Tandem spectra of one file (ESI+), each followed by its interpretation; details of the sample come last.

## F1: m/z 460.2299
++++ > 60 %	415.2118 [C24H31O6+ (loss of CH3NO)],119.0856 [C9H11+]
+++ 25–60 %	443.2070 [C25H31O7+ (loss of NH3)]
++ 5–25 %	135.0800 [C9H11O+],281.1384 [C15H21O5+]
+ ≤ 5 %	133.0642,107.0861,147.1177,397.2046,129.0534,295.1161,147.0640
What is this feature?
C25H34NO7+; most likely C25H30O7 as [M+NH4]+. No structure assigned. Estimated probability 0.94. tR 0.8 min.

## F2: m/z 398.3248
++++ > 60 %	398.3251 [C23H44NO4+ (precursor)]
++ 5–25 %	119.0865 [C9H11+],363.2886 [C23H39O3+ (loss of H2O + NH3)],120.0887,100.1124 [C6H14N+],264.1312,85.0294 [C4H5O2+],263.1248,381.2900
+ ≤ 5 %	345.2846,219.2047,88.1111,323.2691,339.2518 [C20H35O4+ (loss of C3H9N)],60.0818 [C3H10N+],305.2545,83.0868,135.0830
Identity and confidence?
Lipid: CAR 16:1 (C23H43NO4, [M+H]+). tR 1.0 min.

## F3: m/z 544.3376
++++ > 60 %	544.3367 [C26H52NNaO7P+ (precursor)],485.2639 [C23H43NaO7P+ (loss of C3H9N)]
++ 5–25 %	104.1080 [C5H14NO+],339.2901 [C21H39O3+]
+ ≤ 5 %	146.9820 [C2H5NaO4P+],441.2406
Best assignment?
Composition C26H52NNaO7P+; not identified further. Class: Glycerophospholipids. Estimated probability 1.00. tR 1.7 min.

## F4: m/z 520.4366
++++ > 60 %	503.4073 [C32H55O4+ (loss of NH3)]
+++ 25–60 %	279.2326 [C18H31O2+],467.3873 [C32H51O2+ (loss of 2 H2O + NH3)]
++ 5–25 %	485.3981 [C32H53O3+ (loss of H2O + NH3)],223.1680,251.2011 [C16H27O2+],239.1618,184.0750 [C12H10NO+],240.1673
+ ≤ 5 %	461.2495,163.1491,391.2828,205.1581,485.3409,271.1656,449.3730,355.2631,414.2685
What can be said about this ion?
Formula C32H54O4 ([M+NH4]+), rings plus double bonds: 6. No structure assigned. tR 2.8 min.

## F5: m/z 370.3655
++++ > 60 %	88.1129 [C5H14N+]
++ 5–25 %	325.3271,353.3404 [C23H45O2+ (loss of NH3)]
+ ≤ 5 %	324.3329,329.2391
Identity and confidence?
Composition C23H48NO2+; not identified further. Estimated probability 1.00. tR 3.0 min.

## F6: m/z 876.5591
++++ > 60 %	599.5006 [C39H67O4+]
+++ 25–60 %	859.5344 [C45H80O13P+ (loss of NH3)]
++ 5–25 %	429.2390 [C22H38O6P+],613.3661,791.5294,775.5778,693.4639,577.5164 [C37H69O4+],430.2538 [C32H32N+],313.2752 [C19H37O3+],711.5589,693.5538 [C38H77O10+],712.5668 [C41H79NO6P+]
+ ≤ 5 %	603.5386,799.4671,430.2319,817.5262,774.5625
What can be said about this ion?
[M+NH4]+ of PI 36:4, C45H79O13P (rule-based lipid annotation). tR 5.4 min.

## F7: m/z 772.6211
++++ > 60 %	772.6188 [C44H87NO7P+ (precursor)]
++ 5–25 %	184.0737 [C5H15NO4P+],631.5661 [C41H75O4+]
What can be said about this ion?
C44H87NO7P+; most likely C44H86NO7P as [M+H]+. No structure assigned. Estimated probability 0.96. tR 7.5 min.

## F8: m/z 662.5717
++++ > 60 %	627.5357 [C41H71O4+ (loss of H2O + NH3)],662.5730 [C41H76NO5+ (precursor)]
+++ 25–60 %	645.5458 [C41H73O5+ (loss of NH3)],339.2926 [C24H37N+•]
++ 5–25 %	313.2724 [C19H37O3+],389.3076 [C25H41O3+],363.2905 [C23H39O3+],337.2746 [C21H37O3+]
+ ≤ 5 %	289.2519 [C20H33O+],315.2686,271.2427,365.3059,644.5970,345.2785
Identity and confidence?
Composition C41H76NO5+; not identified further. Estimated probability 0.99. tR 7.9 min.

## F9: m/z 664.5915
++++ > 60 %	629.5480 [C41H73O4+ (loss of H2O + NH3)],664.5883 [C41H78NO5+ (precursor)]
++ 5–25 %	647.5604 [C41H75O5+ (loss of NH3)],367.3214 [C23H43O3+],337.2750 [C21H37O3+],339.2903 [C21H39O3+],365.3047 [C23H41O3+],646.6123
+ ≤ 5 %	628.6000
Which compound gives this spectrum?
C41H78NO5+; most likely C41H74O5 as [M+NH4]+. No structure assigned. Estimated probability 1.00. tR 8.1 min.

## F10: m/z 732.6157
++++ > 60 %	732.6083 [C45H82NO6+ (precursor)]
++ 5–25 %	599.5065,435.3445,573.4831,437.3622 [C27H49O4+],433.3329 [C27H45O4+],715.5884 [C45H79O6+ (loss of NH3)]
+ ≤ 5 %	461.3621 [C29H49O4+],715.6994,697.5593,697.5834,184.0736 [C9H12O4+•],361.3135,439.3730,261.2182,547.3355,517.4230 [C33H57O4+],411.3404
Which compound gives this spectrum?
Level 4: C45H82NO6+. tR 8.7 min.

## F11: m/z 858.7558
++++ > 60 %	547.4729 [C35H63O4+]
++ 5–25 %	841.6923,601.5190 [C39H69O4+],88.1133,599.5056 [C39H67O4+],573.4884 [C37H65O4+],575.5012 [C37H67O4+],763.5127
+ ≤ 5 %	793.5538,775.5500,602.5195,561.4534,571.4708,840.7552,545.4539,613.4788
Identity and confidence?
Composition C54H100NO6+; not identified further. Estimated probability 0.99. tR 9.4 min.

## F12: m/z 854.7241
++++ > 60 %	854.7195 [C54H96NO6+ (precursor)]
++ 5–25 %	772.6476 [C48H86NO6+ (loss of C6H10)],535.4713 [C34H63O4+],837.6923,599.5013 [C39H67O4+]
+ ≤ 5 %	597.4835,533.4566 [C34H61O4+],836.7862,557.4544 [C36H61O4+],559.4701 [C36H63O4+],595.4669,561.4940,587.4943,851.9769,555.4432 [C36H59O4+],819.6675,771.6328,581.4522
Annotation?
Composition C54H96NO6+; not identified further. Estimated probability 0.95. tR 9.8 min.

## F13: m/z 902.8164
++++ > 60 %	902.8066
++ 5–25 %	102.1286
+ ≤ 5 %	88.1130,885.6946,601.5190 [C39H69O4+],577.5152,603.5404
Annotation?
Composition C57H108NO6+; not identified further. Estimated probability 0.94. tR 9.9 min.

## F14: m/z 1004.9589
++++ > 60 %	1004.9559 [C64H126NO6+ (precursor)]
++ 5–25 %	705.6752 [C46H89O4+],703.6606 [C46H87O4+],605.5504 [C39H73O4+],731.6909 [C48H91O4+]
+ ≤ 5 %	577.5189 [C37H69O4+],633.5814 [C41H77O4+],675.6259 [C44H83O4+],647.5992 [C42H79O4+],591.5330 [C38H71O4+],661.6102 [C43H81O4+],717.6791 [C47H89O4+],619.5694 [C40H75O4+],689.6432 [C45H85O4+],987.9290,677.6438
Annotation?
triacylglycerol; TG 61:1; C64H122O6; [M+NH4]+. tR 12.0 min.

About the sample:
Run type: pooled QC
Method: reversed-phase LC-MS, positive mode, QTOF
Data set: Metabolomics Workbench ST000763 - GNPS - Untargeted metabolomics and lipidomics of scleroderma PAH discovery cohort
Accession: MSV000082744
